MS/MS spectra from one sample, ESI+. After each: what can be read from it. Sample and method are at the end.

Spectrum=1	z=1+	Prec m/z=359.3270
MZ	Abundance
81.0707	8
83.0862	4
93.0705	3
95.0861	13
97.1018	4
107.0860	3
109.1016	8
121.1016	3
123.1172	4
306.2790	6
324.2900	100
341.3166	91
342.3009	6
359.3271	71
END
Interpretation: C20H43N2O3+; most likely C20H42N2O3 as [M+H]+. No structure assigned. (p = 0.87). RT = 7.0 min.
Peaks: 359.3271 = C20H43N2O3+ precursor | 342.3009 = C20H40NO3+ | 341.3166 = C20H41N2O2+ | 324.2900 = C20H38NO2+ | 306.2790 = C20H36NO+ | 109.1016 = C8H13+ | 95.0861 = C7H11+ | 81.0707 = C6H9+
Chance of each structure for C20H42N2O3 [M+H]+: NCCCCNC(=O)CCCCCCCCC(O)CCCCCCO (in silico), p=8% | NCCCCNC(=O)CCCCCCCC(O)CCCCCCCO (in silico), p=7% | other, p=85%

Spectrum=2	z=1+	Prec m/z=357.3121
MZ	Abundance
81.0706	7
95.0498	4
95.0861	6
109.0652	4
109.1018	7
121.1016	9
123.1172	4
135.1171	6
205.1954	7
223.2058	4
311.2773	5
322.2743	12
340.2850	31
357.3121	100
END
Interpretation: C20H41N2O3+; most likely C20H40N2O3 as [M+H]+. No structure assigned. (p = 0.93). RT = 7.0 min.
Peaks: 357.3121 = C20H41N2O3+ precursor | 340.2850 = C20H38NO3+ | 322.2743 = C20H36NO2+ | 223.2058 = C15H27O+ | 135.1171 = C10H15+ | 123.1172 = C9H15+ | 121.1016 = C9H13+ | 109.1018 = C8H13+ | 109.0652 = C7H9O+ | 95.0861 = C7H11+ | 95.0498 = C6H7O+ | 81.0706 = C6H9+

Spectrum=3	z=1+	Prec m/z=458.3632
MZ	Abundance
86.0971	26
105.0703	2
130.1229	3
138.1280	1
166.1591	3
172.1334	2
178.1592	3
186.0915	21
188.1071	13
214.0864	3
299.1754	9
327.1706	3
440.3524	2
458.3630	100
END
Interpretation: The ion is best explained as C29H48NO3+. RT = 7.0 min.
Peaks: 458.3630 = C29H48NO3+ precursor | 440.3524 = C29H46NO2+ | 214.0864 = C13H12NO2+ | 188.1071 = C12H14NO+ | 186.0915 = C12H12NO+ | 178.1592 = C12H20N+ | 172.1334 = C9H18NO2+ | 166.1591 = C11H20N+ | 138.1280 = C9H16N+ | 130.1229 = C7H16NO+ | 105.0703 = C8H9+ | 86.0971 = C5H12N+

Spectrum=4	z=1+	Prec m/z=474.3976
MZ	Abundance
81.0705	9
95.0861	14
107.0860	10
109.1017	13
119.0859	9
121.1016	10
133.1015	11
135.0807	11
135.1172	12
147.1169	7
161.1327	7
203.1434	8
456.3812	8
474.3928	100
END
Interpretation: Composition C30H52NO3+; not identified further. (p = 1.00). RT = 7.1 min.
Peaks: 474.3928 = C30H52NO3+ precursor | 203.1434 = C14H19O+ | 161.1327 = C12H17+ | 147.1169 = C11H15+ | 135.1172 = C10H15+ | 135.0807 = C9H11O+ | 133.1015 = C10H13+ | 121.1016 = C9H13+ | 119.0859 = C9H11+ | 109.1017 = C8H13+ | 107.0860 = C8H11+ | 95.0861 = C7H11+ | 81.0705 = C6H9+

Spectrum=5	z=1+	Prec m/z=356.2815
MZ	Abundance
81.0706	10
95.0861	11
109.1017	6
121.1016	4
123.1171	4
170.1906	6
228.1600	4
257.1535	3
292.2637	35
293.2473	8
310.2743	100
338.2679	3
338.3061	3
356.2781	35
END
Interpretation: C20H38NO4+; most likely C20H37NO4 as [M+H]+. No structure assigned. (p = 0.91). RT = 7.1 min.
Peaks: 356.2781 = C20H38NO4+ precursor | 310.2743 = C19H36NO2+ | 293.2473 = C19H33O2+ | 292.2637 = C19H34NO+ | 228.1600 = C12H22NO3+ | 170.1906 = C11H24N+ | 109.1017 = C8H13+ | 95.0861 = C7H11+ | 81.0706 = C6H9+
Chance of each structure for C20H37NO4 [M+H]+: NC(CCCCCCCCC=CCCCCCCCC(=O)O)C(=O)O (in silico), p=15% | 18-(carboxymethylamino)octadec-9-enoic acid, O=C(O)CCCCCCCC=CCCCCCCCCNCC(=O)O, p=11% | other, p=74%

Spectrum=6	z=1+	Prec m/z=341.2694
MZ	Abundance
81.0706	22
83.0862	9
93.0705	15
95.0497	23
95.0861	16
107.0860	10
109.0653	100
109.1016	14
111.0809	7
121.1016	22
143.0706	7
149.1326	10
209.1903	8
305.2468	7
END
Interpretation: Composition C20H37O4+; not identified further. (p = 1.00). RT = 7.1 min.
Peaks: 305.2468 = C20H33O2+ | 209.1903 = C14H25O+ | 149.1326 = C11H17+ | 143.0706 = C7H11O3+ | 121.1016 = C9H13+ | 111.0809 = C7H11O+ | 109.1016 = C8H13+ | 109.0653 = C7H9O+ | 107.0860 = C8H11+ | 95.0861 = C7H11+ | 95.0497 = C6H7O+ | 93.0705 = C7H9+ | 83.0862 = C6H11+ | 81.0706 = C6H9+

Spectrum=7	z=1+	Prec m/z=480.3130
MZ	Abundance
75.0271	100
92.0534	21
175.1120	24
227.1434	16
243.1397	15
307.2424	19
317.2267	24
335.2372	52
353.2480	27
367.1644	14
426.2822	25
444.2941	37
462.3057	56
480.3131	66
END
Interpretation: C27H46NO4S+; most likely C27H45NO4S as [M+H]+. No structure assigned. Class: Steroids and steroid derivatives. (p = 0.92). RT = 7.1 min.
Peaks: 480.3131 = C27H46NO4S+ precursor | 462.3057 = C27H44NO3S+ | 444.2941 = C27H42NO2S+ | 426.2822 = C27H40NOS+ | 353.2480 = C24H33O2+ | 335.2372 = C24H31O+ | 317.2267 = C24H29+ | 243.1397 = C16H19O2+ | 227.1434 = C16H19O+ | 175.1120 = C12H15O+ | 92.0534 = C3H10NS+ | 75.0271 = C3H7S+
Chance of each structure for C27H45NO4S [M+H]+: CSCCNC(=O)CCC(C)C1CCC2C3C(O)CC4CC(O)CCC4(C)C3CC(=O)C12C (in silico), p=14% | other, p=86%

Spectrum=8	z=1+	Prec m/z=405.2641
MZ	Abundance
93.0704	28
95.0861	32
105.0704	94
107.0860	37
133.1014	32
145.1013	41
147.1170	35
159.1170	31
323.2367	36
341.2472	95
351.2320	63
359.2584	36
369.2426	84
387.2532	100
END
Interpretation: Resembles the [M+H]+ spectrum of 12-Ketolithocholic acid (CC(CCC(=O)O)C1CCC2C3CCC4CC(O)CCC4(C)C3CC(=O)C12C, m/z 391.2843); the precursor differs by +O -H2. Ion C24H37O5+, neutral C24H36O5. The link is tentative. RT = 7.1 min.
Peaks: 387.2532 = C24H35O4+ | 369.2426 = C24H33O3+ | 351.2320 = C24H31O2+ | 341.2472 = C23H33O2+ | 323.2367 = C23H31O+ | 159.1170 = C12H15+ | 147.1170 = C11H15+ | 145.1013 = C11H13+ | 133.1014 = C10H13+ | 107.0860 = C8H11+ | 105.0704 = C8H9+ | 95.0861 = C7H11+ | 93.0704 = C7H9+

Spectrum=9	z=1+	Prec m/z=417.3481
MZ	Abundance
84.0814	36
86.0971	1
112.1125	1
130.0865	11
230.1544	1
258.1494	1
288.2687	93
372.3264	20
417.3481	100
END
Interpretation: Formula C26H44N2O2 ([M+H]+), rings plus double bonds: 6. No structure assigned. RT = 7.1 min.
Peaks: 417.3481 = C26H45N2O2+ precursor | 372.3264 = C25H42NO+ | 288.2687 = C20H34N+ | 130.0865 = C6H12NO2+ | 84.0814 = C5H10N+

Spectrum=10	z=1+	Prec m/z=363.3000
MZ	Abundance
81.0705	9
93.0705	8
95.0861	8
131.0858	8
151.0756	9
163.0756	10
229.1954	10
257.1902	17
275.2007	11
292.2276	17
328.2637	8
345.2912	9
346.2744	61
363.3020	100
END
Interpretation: Composition C22H39N2O2+; not identified further. (p = 0.97). RT = 7.1 min.
Peaks: 363.3020 = C22H39N2O2+ precursor | 346.2744 = C22H36NO2+ | 345.2912 = C22H37N2O+ | 328.2637 = C22H34NO+ | 292.2276 = C18H30NO2+ | 275.2007 = C18H27O2+ | 229.1954 = C17H25+ | 163.0756 = C10H11O2+ | 151.0756 = C9H11O2+ | 131.0858 = C10H11+ | 95.0861 = C7H11+ | 93.0705 = C7H9+ | 81.0705 = C6H9+

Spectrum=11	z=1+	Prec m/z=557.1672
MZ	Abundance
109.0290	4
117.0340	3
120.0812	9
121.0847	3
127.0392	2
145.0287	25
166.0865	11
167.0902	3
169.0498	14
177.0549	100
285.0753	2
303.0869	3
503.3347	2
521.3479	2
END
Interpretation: Composition C28H29O12+; not identified further. (p = 0.91). RT = 7.2 min.
Peaks: 177.0549 = C10H9O3+ | 169.0498 = C8H9O4+ | 145.0287 = C9H5O2+

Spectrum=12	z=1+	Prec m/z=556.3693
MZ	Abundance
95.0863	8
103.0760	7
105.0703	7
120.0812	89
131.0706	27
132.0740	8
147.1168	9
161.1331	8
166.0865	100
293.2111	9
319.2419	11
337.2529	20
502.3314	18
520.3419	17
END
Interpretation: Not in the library, but it fragments like Met-bMCA (CSCCC(NC(=O)CCC(C)C1CCC2C3C(O)C(O)C4CC(O)CCC4(C)C3CCC12C)C(=O)O) offset by +16.0313 = +CH4. Likely C30H53NO6S, observed as [M+H]+. The link is tentative. RT = 7.2 min.
Peaks: 166.0865 = C9H12NO2+ | 161.1331 = C12H17+ | 147.1168 = C11H15+ | 120.0812 = C8H10N+ | 105.0703 = C8H9+ | 95.0863 = C7H11+

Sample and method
Organism or sample type: Mus musculus
Mass spectrometer: Q Exactive
Preparation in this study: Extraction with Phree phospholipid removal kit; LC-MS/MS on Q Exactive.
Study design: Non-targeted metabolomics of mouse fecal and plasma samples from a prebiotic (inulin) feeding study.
Treatment: inulin prebiotic
Material: feces
Extract: Phree phospholipid removal kit
Project: Plasma and Fecal Samples
Tags: metabolomics, plasma
